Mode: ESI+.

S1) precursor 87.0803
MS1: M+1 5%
• 55.0544 (100) C4H7+ (loss of CH4O)
• 87.0804 (88) C5H11O+ (precursor)
• 59.0492 (8) C3H7O+ (loss of C2H4)
• 53.0388 (6) C4H5+ (loss of CH6O)
ID: The ion is C5H11O+. Retention 720 s. CE 60.

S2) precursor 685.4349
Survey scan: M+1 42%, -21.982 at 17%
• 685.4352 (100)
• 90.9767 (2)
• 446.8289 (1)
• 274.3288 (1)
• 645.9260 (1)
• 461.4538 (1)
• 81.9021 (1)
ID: Not annotated. Retention 725 s. CE 60.

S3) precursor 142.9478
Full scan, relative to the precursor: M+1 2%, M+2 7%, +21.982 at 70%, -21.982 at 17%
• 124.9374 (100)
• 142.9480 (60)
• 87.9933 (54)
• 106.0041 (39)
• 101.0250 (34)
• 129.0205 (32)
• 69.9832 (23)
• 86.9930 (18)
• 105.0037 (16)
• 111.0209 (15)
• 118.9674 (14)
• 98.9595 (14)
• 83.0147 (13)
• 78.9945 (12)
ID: Unknown. Retention 715 s. CE 60.

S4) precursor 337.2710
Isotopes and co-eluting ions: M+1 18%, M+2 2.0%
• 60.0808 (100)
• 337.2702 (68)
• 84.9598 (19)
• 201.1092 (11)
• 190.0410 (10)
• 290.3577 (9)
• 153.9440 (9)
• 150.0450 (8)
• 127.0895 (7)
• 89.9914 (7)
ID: No confident match or formula. Retention 711 s. CE 60.

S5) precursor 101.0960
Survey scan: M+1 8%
• 59.0492 (100) C3H7O+ (loss of C3H6)
• 69.0698 (22) C5H9+ (loss of CH4O)
• 101.0960 (13) C6H13O+ (precursor)
ID: The ion is C6H13O+. Retention 720 s. CE 60.

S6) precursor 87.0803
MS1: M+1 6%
• 55.0544 (100) C4H7+ (loss of CH4O)
• 87.0804 (82) C5H11O+ (precursor)
• 59.0492 (8) C3H7O+ (loss of C2H4)
• 53.0387 (6) C4H5+ (loss of CH6O)
ID: The ion is C5H11O+. Retention 711 s. CE 60.

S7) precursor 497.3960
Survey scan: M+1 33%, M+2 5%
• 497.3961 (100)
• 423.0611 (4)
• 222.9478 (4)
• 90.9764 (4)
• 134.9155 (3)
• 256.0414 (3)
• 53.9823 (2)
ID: Unknown. Retention 724 s. CE 60.

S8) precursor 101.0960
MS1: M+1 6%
• 59.0492 (100) C3H7O+ (loss of C3H6)
• 69.0698 (21) C5H9+ (loss of CH4O)
• 101.0961 (13) C6H13O+ (precursor)
ID: The ion is C6H13O+. Retention 711 s. CE 60.

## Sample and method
Instrument: Thermo Q Exactive Orbitrap
Material: cytokinins mix
Method: positive mode
Run type: standard
Sample: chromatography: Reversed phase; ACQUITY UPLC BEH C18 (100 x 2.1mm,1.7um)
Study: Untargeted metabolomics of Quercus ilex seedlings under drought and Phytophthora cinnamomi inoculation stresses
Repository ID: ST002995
